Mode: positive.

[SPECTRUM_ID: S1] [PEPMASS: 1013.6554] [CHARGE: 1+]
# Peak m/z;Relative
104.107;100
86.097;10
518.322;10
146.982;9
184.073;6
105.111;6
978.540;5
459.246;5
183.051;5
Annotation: Composition C48H100N2NaO14P2+; not identified further. Elutes at 5.1 min.
Assigned peaks: m/z 86.097 C5H12N+; m/z 104.107 C5H14NO+; m/z 146.982 C2H5NaO4P+; m/z 183.051 C5H11O7+; m/z 518.322 C24H50NNaO7P+

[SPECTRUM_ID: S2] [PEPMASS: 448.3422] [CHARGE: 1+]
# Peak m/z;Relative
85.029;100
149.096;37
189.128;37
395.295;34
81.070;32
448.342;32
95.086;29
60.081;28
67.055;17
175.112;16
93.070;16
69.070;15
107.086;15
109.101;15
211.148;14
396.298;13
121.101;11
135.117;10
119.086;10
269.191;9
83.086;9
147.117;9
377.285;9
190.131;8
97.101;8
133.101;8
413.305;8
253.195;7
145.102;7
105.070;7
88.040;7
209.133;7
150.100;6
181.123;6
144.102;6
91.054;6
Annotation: Composition C27H46NO4+; not identified further. Likely class: Fatty Acyls. Elutes at 5.1 min.
Assigned peaks: m/z 60.081 C3H10N+; m/z 67.055 C5H7+; m/z 69.070 C5H9+; m/z 81.070 C6H9+; m/z 83.086 C6H11+; m/z 85.029 C4H5O2+; m/z 88.040 C3H6NO2+; m/z 91.054 C7H7+; m/z 93.070 C7H9+; m/z 95.086 C7H11+; m/z 97.101 C7H13+; m/z 105.070 C8H9+; m/z 107.086 C8H11+; m/z 109.101 C8H13+; m/z 119.086 C9H11+; m/z 133.101 C10H13+; m/z 135.117 C10H15+; m/z 144.102 C7H14NO2+; m/z 145.102 C11H13+; m/z 147.117 C11H15+; m/z 149.096 C10H13O+; m/z 175.112 C12H15O+; m/z 181.123 C11H17O2+; m/z 189.128 C13H17O+; m/z 209.133 C16H17+; m/z 211.148 C16H19+; m/z 377.285 C27H37O+ loss of H9NO3; m/z 395.295 C27H39O2+ loss of 2 H2O + NH3; m/z 413.305 C27H41O3+ loss of H2O + NH3; m/z 448.342 C27H46NO4+ precursor

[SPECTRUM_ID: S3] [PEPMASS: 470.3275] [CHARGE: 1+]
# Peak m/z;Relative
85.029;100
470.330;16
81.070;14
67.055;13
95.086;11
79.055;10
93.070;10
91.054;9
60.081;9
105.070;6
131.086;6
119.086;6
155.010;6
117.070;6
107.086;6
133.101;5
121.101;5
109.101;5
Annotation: Composition C29H44NO4+; not identified further. Elutes at 5.1 min.
Assigned peaks: m/z 60.081 C3H10N+; m/z 67.055 C5H7+; m/z 79.055 C6H7+; m/z 81.070 C6H9+; m/z 85.029 C4H5O2+; m/z 91.054 C7H7+; m/z 93.070 C7H9+; m/z 95.086 C7H11+; m/z 105.070 C8H9+; m/z 107.086 C8H11+; m/z 109.101 C8H13+; m/z 117.070 C9H9+; m/z 119.086 C9H11+; m/z 131.086 C10H11+; m/z 133.101 C10H13+; m/z 470.330 C29H44NO4+ precursor

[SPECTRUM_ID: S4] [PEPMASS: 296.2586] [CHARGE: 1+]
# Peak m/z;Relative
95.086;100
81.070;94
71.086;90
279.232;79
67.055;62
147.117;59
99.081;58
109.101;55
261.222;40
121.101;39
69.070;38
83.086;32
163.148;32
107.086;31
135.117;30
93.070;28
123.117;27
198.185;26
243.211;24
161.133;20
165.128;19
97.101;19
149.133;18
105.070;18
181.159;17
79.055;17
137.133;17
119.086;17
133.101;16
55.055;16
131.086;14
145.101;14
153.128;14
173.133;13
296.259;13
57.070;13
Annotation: Composition C18H34NO2+; not identified further. Elutes at 5.2 min.
Assigned peaks: m/z 55.055 C4H7+; m/z 57.070 C4H9+; m/z 67.055 C5H7+; m/z 69.070 C5H9+; m/z 71.086 C5H11+; m/z 79.055 C6H7+; m/z 81.070 C6H9+; m/z 83.086 C6H11+; m/z 93.070 C7H9+; m/z 95.086 C7H11+; m/z 97.101 C7H13+; m/z 99.081 C6H11O+; m/z 105.070 C8H9+; m/z 107.086 C8H11+; m/z 109.101 C8H13+; m/z 119.086 C9H11+; m/z 123.117 C9H15+; m/z 131.086 C10H11+; m/z 133.101 C10H13+; m/z 135.117 C10H15+; m/z 137.133 C10H17+; m/z 145.101 C11H13+; m/z 147.117 C11H15+; m/z 149.133 C11H17+; m/z 153.128 C10H17O+; m/z 161.133 C12H17+; m/z 163.148 C12H19+; m/z 165.128 C11H17O+; m/z 181.159 C12H21O+; m/z 198.185 C12H24NO+ loss of C6H10O; m/z 243.211 C18H27+ loss of 2 H2O + NH3; m/z 261.222 C18H29O+ loss of H2O + NH3; m/z 279.232 C18H31O2+ loss of NH3; m/z 296.259 C18H34NO2+ precursor

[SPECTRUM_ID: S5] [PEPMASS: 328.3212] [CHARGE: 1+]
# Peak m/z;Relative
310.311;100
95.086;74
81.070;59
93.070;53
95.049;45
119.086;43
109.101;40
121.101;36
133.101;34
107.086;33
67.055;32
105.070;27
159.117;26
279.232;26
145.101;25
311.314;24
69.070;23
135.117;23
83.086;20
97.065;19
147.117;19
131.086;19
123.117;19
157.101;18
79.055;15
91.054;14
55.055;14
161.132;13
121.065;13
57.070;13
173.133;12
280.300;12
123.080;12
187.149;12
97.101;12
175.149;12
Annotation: Best ion formula, uncertain: C20H42NO2+. Elutes at 5.3 min.
Assigned peaks: m/z 55.055 C4H7+; m/z 57.070 C4H9+; m/z 67.055 C5H7+; m/z 69.070 C5H9+; m/z 79.055 C6H7+; m/z 81.070 C6H9+; m/z 83.086 C6H11+; m/z 91.054 C7H7+; m/z 93.070 C7H9+; m/z 95.049 C6H7O+; m/z 95.086 C7H11+; m/z 97.065 C6H9O+; m/z 97.101 C7H13+; m/z 105.070 C8H9+; m/z 107.086 C8H11+; m/z 109.101 C8H13+; m/z 119.086 C9H11+; m/z 123.080 C8H11O+; m/z 123.117 C9H15+; m/z 133.101 C10H13+; m/z 135.117 C10H15+; m/z 147.117 C11H15+; m/z 161.132 C12H17+; m/z 175.149 C13H19+; m/z 280.300 C19H38N+ loss of CH4O2; m/z 310.311 C20H40NO+ loss of H2O

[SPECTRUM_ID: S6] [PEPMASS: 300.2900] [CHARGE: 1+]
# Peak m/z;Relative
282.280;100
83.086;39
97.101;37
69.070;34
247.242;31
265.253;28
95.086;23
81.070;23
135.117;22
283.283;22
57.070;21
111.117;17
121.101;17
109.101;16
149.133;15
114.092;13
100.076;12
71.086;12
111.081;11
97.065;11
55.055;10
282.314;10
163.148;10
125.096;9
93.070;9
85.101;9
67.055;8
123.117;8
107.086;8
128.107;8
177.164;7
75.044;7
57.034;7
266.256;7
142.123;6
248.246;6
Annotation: Composition C18H38NO2+; not identified further. Elutes at 5.3 min.
Assigned peaks: m/z 55.055 C4H7+; m/z 57.034 C3H5O+; m/z 57.070 C4H9+; m/z 67.055 C5H7+; m/z 69.070 C5H9+; m/z 71.086 C5H11+; m/z 75.044 C3H7O2+; m/z 81.070 C6H9+; m/z 83.086 C6H11+; m/z 85.101 C6H13+; m/z 93.070 C7H9+; m/z 95.086 C7H11+; m/z 97.065 C6H9O+; m/z 97.101 C7H13+; m/z 100.076 C5H10NO+; m/z 107.086 C8H11+; m/z 109.101 C8H13+; m/z 111.081 C7H11O+; m/z 111.117 C8H15+; m/z 114.092 C6H12NO+; m/z 123.117 C9H15+; m/z 125.096 C8H13O+; m/z 128.107 C7H14NO+; m/z 135.117 C10H15+; m/z 142.123 C8H16NO+; m/z 149.133 C11H17+; m/z 163.148 C12H19+; m/z 247.242 C18H31+ loss of 2 H2O + NH3; m/z 265.253 C18H33O+ loss of H2O + NH3; m/z 282.280 C18H36NO+ loss of H2O

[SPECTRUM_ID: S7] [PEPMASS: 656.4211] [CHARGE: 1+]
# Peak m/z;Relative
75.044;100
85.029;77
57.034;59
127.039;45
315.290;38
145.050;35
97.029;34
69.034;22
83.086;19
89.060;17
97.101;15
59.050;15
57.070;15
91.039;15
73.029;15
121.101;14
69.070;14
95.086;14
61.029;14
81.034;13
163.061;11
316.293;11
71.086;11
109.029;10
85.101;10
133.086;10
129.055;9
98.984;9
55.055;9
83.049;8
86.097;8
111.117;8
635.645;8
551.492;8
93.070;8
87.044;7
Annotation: C31H62NO13+; most likely C31H58O13 as [M+NH4]+. No structure assigned. Elutes at 5.4 min.
Assigned peaks: m/z 55.055 C4H7+; m/z 57.034 C3H5O+; m/z 57.070 C4H9+; m/z 59.050 C3H7O+; m/z 61.029 C2H5O2+; m/z 69.034 C4H5O+; m/z 69.070 C5H9+; m/z 71.086 C5H11+; m/z 73.029 C3H5O2+; m/z 75.044 C3H7O2+; m/z 81.034 C5H5O+; m/z 83.049 C5H7O+; m/z 83.086 C6H11+; m/z 85.029 C4H5O2+; m/z 85.101 C6H13+; m/z 87.044 C4H7O2+; m/z 89.060 C4H9O2+; m/z 91.039 C3H7O3+; m/z 93.070 C7H9+; m/z 95.086 C7H11+; m/z 97.029 C5H5O2+; m/z 97.101 C7H13+; m/z 109.029 C6H5O2+; m/z 111.117 C8H15+; m/z 127.039 C6H7O3+; m/z 129.055 C6H9O3+; m/z 133.086 C6H13O3+; m/z 145.050 C6H9O4+; m/z 163.061 C6H11O5+; m/z 315.290 C19H39O3+

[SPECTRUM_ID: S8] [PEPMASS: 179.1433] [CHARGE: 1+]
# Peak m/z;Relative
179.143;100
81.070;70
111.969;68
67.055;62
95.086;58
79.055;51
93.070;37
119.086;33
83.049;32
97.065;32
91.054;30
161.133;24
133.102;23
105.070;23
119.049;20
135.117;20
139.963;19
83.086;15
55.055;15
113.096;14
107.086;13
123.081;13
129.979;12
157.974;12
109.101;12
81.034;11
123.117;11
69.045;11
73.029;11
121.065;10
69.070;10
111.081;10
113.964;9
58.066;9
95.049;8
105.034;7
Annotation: Composition C12H19O+; not identified further. Elutes at 5.4 min.
Assigned peaks: m/z 55.055 C4H7+; m/z 67.055 C5H7+; m/z 69.070 C5H9+; m/z 79.055 C6H7+; m/z 81.034 C5H5O+ loss of C7H14; m/z 81.070 C6H9+ loss of C6H10O; m/z 83.049 C5H7O+ loss of C7H12; m/z 83.086 C6H11+ loss of C6H8O; m/z 91.054 C7H7+ loss of C5H12O; m/z 93.070 C7H9+ loss of C5H10O; m/z 95.049 C6H7O+ loss of C6H12; m/z 95.086 C7H11+ loss of C5H8O; m/z 97.065 C6H9O+ loss of C6H10; m/z 105.070 C8H9+ loss of C4H10O; m/z 107.086 C8H11+ loss of C4H8O; m/z 109.101 C8H13+ loss of C4H6O; m/z 111.081 C7H11O+ loss of C5H8; m/z 113.096 C7H13O+ loss of C5H6; m/z 119.086 C9H11+ loss of C3H8O; m/z 121.065 C8H9O+ loss of C4H10; m/z 123.081 C8H11O+ loss of C4H8; m/z 123.117 C9H15+ loss of C3H4O; m/z 133.102 C10H13+ loss of C2H6O; m/z 135.117 C10H15+ loss of C2H4O; m/z 161.133 C12H17+ loss of H2O; m/z 179.143 C12H19O+ precursor

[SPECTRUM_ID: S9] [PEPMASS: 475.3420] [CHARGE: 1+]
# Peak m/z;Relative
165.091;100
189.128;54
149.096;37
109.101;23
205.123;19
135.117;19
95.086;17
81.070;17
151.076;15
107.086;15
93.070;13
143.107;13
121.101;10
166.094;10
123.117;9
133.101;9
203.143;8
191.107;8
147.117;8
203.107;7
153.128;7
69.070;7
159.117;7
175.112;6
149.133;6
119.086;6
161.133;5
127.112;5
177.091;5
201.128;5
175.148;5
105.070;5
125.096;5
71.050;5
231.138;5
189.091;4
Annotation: Best ion formula, uncertain: C29H47O5+. Elutes at 5.5 min.
Assigned peaks: m/z 69.070 C5H9+; m/z 71.050 C4H7O+; m/z 81.070 C6H9+; m/z 93.070 C7H9+; m/z 95.086 C7H11+; m/z 105.070 C8H9+; m/z 107.086 C8H11+; m/z 109.101 C8H13+; m/z 119.086 C9H11+; m/z 123.117 C9H15+; m/z 125.096 C8H13O+; m/z 127.112 C8H15O+; m/z 133.101 C10H13+; m/z 135.117 C10H15+; m/z 143.107 C8H15O2+; m/z 147.117 C11H15+; m/z 149.096 C10H13O+; m/z 149.133 C11H17+; m/z 151.076 C9H11O2+; m/z 153.128 C10H17O+; m/z 159.117 C12H15+; m/z 161.133 C12H17+; m/z 165.091 C10H13O2+; m/z 175.112 C12H15O+; m/z 175.148 C13H19+; m/z 177.091 C11H13O2+; m/z 189.091 C12H13O2+; m/z 189.128 C13H17O+; m/z 191.107 C12H15O2+; m/z 201.128 C14H17O+; m/z 203.107 C13H15O2+; m/z 203.143 C14H19O+; m/z 205.123 C13H17O2+; m/z 231.138 C15H19O2+

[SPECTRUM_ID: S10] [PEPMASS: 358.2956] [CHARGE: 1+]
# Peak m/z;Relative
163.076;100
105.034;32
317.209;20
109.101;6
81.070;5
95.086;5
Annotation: Composition C20H40NO4+; not identified further. Another ion of the same compound would help confirm this. Elutes at 5.5 min.
Assigned peaks: m/z 81.070 C6H9+; m/z 95.086 C7H11+; m/z 105.034 C7H5O+; m/z 109.101 C8H13+; m/z 163.076 C10H11O2+

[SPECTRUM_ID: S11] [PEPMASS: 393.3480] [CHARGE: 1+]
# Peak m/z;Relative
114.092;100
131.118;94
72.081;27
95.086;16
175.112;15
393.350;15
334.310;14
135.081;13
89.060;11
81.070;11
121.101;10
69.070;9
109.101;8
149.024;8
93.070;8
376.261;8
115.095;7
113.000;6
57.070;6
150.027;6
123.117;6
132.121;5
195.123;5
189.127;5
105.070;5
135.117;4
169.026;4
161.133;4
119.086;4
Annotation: Best ion formula, uncertain: C24H45N2O2+. Elutes at 5.7 min.
Assigned peaks: m/z 57.070 C4H9+; m/z 69.070 C5H9+; m/z 72.081 C4H10N+; m/z 81.070 C6H9+; m/z 93.070 C7H9+; m/z 95.086 C7H11+; m/z 105.070 C8H9+; m/z 109.101 C8H13+; m/z 114.092 C6H12NO+; m/z 119.086 C9H11+; m/z 123.117 C9H15+; m/z 131.118 C6H15N2O+; m/z 135.081 C9H11O+; m/z 135.117 C10H15+; m/z 161.133 C12H17+; m/z 175.112 C12H15O+; m/z 189.127 C13H17O+; m/z 334.310 C22H40NO+ loss of C2H5NO; m/z 393.350 C24H45N2O2+ precursor

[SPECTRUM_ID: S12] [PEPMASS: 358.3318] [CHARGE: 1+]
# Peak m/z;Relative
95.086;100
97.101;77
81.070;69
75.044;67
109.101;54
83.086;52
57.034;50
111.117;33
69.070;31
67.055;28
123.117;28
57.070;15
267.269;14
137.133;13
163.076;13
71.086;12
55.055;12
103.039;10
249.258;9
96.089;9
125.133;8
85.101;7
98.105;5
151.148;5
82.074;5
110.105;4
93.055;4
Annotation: Composition C21H44NO3+; not identified further. Elutes at 5.8 min.
Assigned peaks: m/z 55.055 C4H7+; m/z 57.034 C3H5O+; m/z 57.070 C4H9+; m/z 67.055 C5H7+; m/z 69.070 C5H9+; m/z 71.086 C5H11+; m/z 75.044 C3H7O2+; m/z 81.070 C6H9+; m/z 83.086 C6H11+; m/z 85.101 C6H13+; m/z 93.055 C3H9O3+; m/z 95.086 C7H11+; m/z 97.101 C7H13+; m/z 103.039 C4H7O3+; m/z 109.101 C8H13+; m/z 111.117 C8H15+; m/z 123.117 C9H15+; m/z 125.133 C9H17+; m/z 137.133 C10H17+; m/z 151.148 C11H19+; m/z 249.258 C18H33+; m/z 267.269 C18H35O+ loss of C3H9NO2

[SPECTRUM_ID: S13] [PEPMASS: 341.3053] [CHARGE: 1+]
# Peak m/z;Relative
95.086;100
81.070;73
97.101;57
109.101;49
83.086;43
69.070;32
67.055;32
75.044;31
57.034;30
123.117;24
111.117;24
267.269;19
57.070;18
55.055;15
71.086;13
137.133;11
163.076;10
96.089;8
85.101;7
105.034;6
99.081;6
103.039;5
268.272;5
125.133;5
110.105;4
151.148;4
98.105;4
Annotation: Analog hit: MG 16:1 | [M+H-H2O]+ | delta +30.0470 | +C2H6. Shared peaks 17, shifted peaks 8. Ion formula C21H41O3+. The formula is firmer than the structure. Elutes at 5.8 min.
Assigned peaks: m/z 55.055 C4H7+; m/z 57.034 C3H5O+; m/z 57.070 C4H9+; m/z 67.055 C5H7+; m/z 69.070 C5H9+; m/z 71.086 C5H11+; m/z 81.070 C6H9+; m/z 83.086 C6H11+; m/z 85.101 C6H13+; m/z 95.086 C7H11+; m/z 97.101 C7H13+; m/z 99.081 C6H11O+; m/z 109.101 C8H13+; m/z 111.117 C8H15+; m/z 123.117 C9H15+; m/z 125.133 C9H17+; m/z 137.133 C10H17+; m/z 151.148 C11H19+; m/z 267.269 C18H35O+ loss of C3H6O2

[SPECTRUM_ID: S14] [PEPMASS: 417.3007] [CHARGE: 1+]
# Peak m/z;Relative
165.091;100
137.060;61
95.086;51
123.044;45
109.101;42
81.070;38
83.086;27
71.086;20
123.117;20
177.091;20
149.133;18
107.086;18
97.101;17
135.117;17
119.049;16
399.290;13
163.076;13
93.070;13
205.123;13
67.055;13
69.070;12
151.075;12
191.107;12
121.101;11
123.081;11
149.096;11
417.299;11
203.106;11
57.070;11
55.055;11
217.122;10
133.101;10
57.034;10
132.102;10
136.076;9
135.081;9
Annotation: Best ion formula, uncertain: C26H41O4+. Elutes at 5.8 min.
Assigned peaks: m/z 55.055 C4H7+; m/z 57.034 C3H5O+; m/z 57.070 C4H9+; m/z 67.055 C5H7+; m/z 69.070 C5H9+; m/z 71.086 C5H11+; m/z 81.070 C6H9+; m/z 83.086 C6H11+; m/z 93.070 C7H9+; m/z 95.086 C7H11+; m/z 97.101 C7H13+; m/z 107.086 C8H11+; m/z 109.101 C8H13+; m/z 119.049 C8H7O+; m/z 123.044 C7H7O2+; m/z 123.081 C8H11O+; m/z 123.117 C9H15+; m/z 133.101 C10H13+; m/z 135.081 C9H11O+; m/z 135.117 C10H15+; m/z 137.060 C8H9O2+; m/z 149.096 C10H13O+; m/z 149.133 C11H17+; m/z 151.075 C9H11O2+; m/z 163.076 C10H11O2+; m/z 165.091 C10H13O2+; m/z 177.091 C11H13O2+; m/z 191.107 C12H15O2+; m/z 203.106 C13H15O2+; m/z 205.123 C13H17O2+; m/z 217.122 C14H17O2+; m/z 399.290 C26H39O3+ loss of H2O; m/z 417.299 C26H41O4+ precursor

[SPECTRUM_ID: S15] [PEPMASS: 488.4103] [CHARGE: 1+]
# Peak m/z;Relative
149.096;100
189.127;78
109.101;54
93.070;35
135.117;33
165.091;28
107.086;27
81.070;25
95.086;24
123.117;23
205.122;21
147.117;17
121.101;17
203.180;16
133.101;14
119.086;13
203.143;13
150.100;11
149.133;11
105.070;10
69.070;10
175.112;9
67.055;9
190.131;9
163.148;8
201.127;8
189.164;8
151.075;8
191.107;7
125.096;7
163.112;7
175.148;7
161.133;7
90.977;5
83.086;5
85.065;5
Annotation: Composition C31H54NO3+; not identified further. Elutes at 5.8 min.
Assigned peaks: m/z 67.055 C5H7+; m/z 69.070 C5H9+; m/z 81.070 C6H9+; m/z 83.086 C6H11+; m/z 85.065 C5H9O+; m/z 93.070 C7H9+; m/z 95.086 C7H11+; m/z 105.070 C8H9+; m/z 107.086 C8H11+; m/z 109.101 C8H13+; m/z 119.086 C9H11+; m/z 123.117 C9H15+; m/z 125.096 C8H13O+; m/z 133.101 C10H13+; m/z 135.117 C10H15+; m/z 147.117 C11H15+; m/z 149.096 C10H13O+; m/z 149.133 C11H17+; m/z 151.075 C9H11O2+; m/z 161.133 C12H17+; m/z 163.112 C11H15O+; m/z 163.148 C12H19+; m/z 165.091 C10H13O2+; m/z 175.112 C12H15O+; m/z 175.148 C13H19+; m/z 189.127 C13H17O+; m/z 189.164 C14H21+; m/z 191.107 C12H15O2+; m/z 201.127 C14H17O+; m/z 203.143 C14H19O+; m/z 203.180 C15H23+; m/z 205.122 C13H17O2+

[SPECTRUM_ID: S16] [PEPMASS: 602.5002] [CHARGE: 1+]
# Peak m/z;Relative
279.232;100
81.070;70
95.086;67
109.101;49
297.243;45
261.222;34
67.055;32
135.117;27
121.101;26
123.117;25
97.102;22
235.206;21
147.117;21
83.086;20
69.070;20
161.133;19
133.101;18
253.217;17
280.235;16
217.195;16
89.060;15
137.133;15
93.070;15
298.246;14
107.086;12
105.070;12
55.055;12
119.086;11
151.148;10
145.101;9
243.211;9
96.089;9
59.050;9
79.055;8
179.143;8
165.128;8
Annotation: Composition C34H68NO7+; not identified further. Elutes at 5.9 min.
Assigned peaks: m/z 55.055 C4H7+; m/z 59.050 C3H7O+; m/z 67.055 C5H7+; m/z 69.070 C5H9+; m/z 79.055 C6H7+; m/z 81.070 C6H9+; m/z 83.086 C6H11+; m/z 93.070 C7H9+; m/z 95.086 C7H11+; m/z 97.102 C7H13+; m/z 105.070 C8H9+; m/z 107.086 C8H11+; m/z 109.101 C8H13+; m/z 119.086 C9H11+; m/z 123.117 C9H15+; m/z 133.101 C10H13+; m/z 135.117 C10H15+; m/z 137.133 C10H17+; m/z 145.101 C11H13+; m/z 147.117 C11H15+; m/z 151.148 C11H19+; m/z 161.133 C12H17+; m/z 165.128 C11H17O+; m/z 179.143 C12H19O+; m/z 217.195 C16H25+; m/z 235.206 C16H27O+; m/z 243.211 C18H27+; m/z 253.217 C16H29O2+; m/z 261.222 C18H29O+; m/z 279.232 C18H31O2+; m/z 297.243 C18H33O3+

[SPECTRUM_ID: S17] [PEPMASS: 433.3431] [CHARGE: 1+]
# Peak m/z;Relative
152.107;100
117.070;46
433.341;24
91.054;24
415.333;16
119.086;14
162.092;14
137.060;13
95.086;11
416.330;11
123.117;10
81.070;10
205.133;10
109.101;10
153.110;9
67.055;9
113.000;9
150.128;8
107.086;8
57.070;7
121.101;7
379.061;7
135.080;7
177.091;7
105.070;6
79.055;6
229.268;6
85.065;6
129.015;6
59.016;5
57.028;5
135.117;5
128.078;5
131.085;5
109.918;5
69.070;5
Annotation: C26H45N2O3+; most likely C26H44N2O3 as [M+H]+. No structure assigned. Elutes at 5.9 min.
Assigned peaks: m/z 57.070 C4H9+; m/z 67.055 C5H7+; m/z 69.070 C5H9+; m/z 79.055 C6H7+; m/z 81.070 C6H9+; m/z 85.065 C5H9O+; m/z 91.054 C7H7+; m/z 95.086 C7H11+; m/z 105.070 C8H9+; m/z 107.086 C8H11+; m/z 109.101 C8H13+; m/z 117.070 C9H9+; m/z 119.086 C9H11+; m/z 123.117 C9H15+; m/z 131.085 C10H11+; m/z 135.080 C9H11O+; m/z 135.117 C10H15+; m/z 137.060 C8H9O2+; m/z 150.128 C10H16N+; m/z 152.107 C9H14NO+; m/z 162.092 C10H12NO+; m/z 177.091 C11H13O2+; m/z 415.333 C26H43N2O2+ loss of H2O; m/z 433.341 C26H45N2O3+ precursor
Possible structures for C26H44N2O3 [M+H]+ (probability): CCCCCCCCCCCCCC(=O)NC(C)C(=O)NC(CO)Cc1ccccc1 (in silico): 0.18; not listed: 0.82

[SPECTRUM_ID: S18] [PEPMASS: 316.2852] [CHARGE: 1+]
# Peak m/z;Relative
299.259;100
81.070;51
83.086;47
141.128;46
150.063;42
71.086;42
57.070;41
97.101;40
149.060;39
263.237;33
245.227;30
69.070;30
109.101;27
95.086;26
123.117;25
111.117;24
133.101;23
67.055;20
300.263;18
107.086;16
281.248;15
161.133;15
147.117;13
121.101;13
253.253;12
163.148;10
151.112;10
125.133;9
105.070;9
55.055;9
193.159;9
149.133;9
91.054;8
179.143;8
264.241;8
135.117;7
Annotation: C18H38NO3+; most likely C18H34O3 as [M+NH4]+. No structure assigned. Elutes at 5.9 min.
Assigned peaks: m/z 55.055 C4H7+; m/z 57.070 C4H9+; m/z 67.055 C5H7+; m/z 69.070 C5H9+; m/z 71.086 C5H11+; m/z 81.070 C6H9+; m/z 83.086 C6H11+; m/z 91.054 C7H7+; m/z 95.086 C7H11+; m/z 97.101 C7H13+; m/z 105.070 C8H9+; m/z 107.086 C8H11+; m/z 109.101 C8H13+; m/z 111.117 C8H15+; m/z 123.117 C9H15+; m/z 125.133 C9H17+; m/z 133.101 C10H13+; m/z 135.117 C10H15+; m/z 141.128 C9H17O+; m/z 147.117 C11H15+; m/z 149.133 C11H17+; m/z 151.112 C10H15O+; m/z 161.133 C12H17+; m/z 163.148 C12H19+; m/z 245.227 C18H29+ loss of H9NO3; m/z 253.253 C17H33O+ loss of CH5NO2; m/z 263.237 C18H31O+ loss of 2 H2O + NH3; m/z 281.248 C18H33O2+ loss of H2O + NH3; m/z 299.259 C18H35O3+ loss of NH3
Possible structures for C18H34O3 [M+NH4]+ (probability): 10-Oxooctadecanoic acid, CCCCCCCCC(=O)CCCCCCCCC(=O)O: 0.30; FA 18:1+1O, CCCCCCCCC1OC1CCCCCCCC(=O)O: 0.11; not listed: 0.59

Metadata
Organism: Mus musculus
Acquired on: Q Exactive
Preparation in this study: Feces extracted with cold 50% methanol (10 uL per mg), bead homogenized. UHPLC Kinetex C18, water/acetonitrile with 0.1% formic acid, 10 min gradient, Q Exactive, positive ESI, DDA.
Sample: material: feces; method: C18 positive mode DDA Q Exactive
Data set: Maternal Infant Mouse Antibiotics
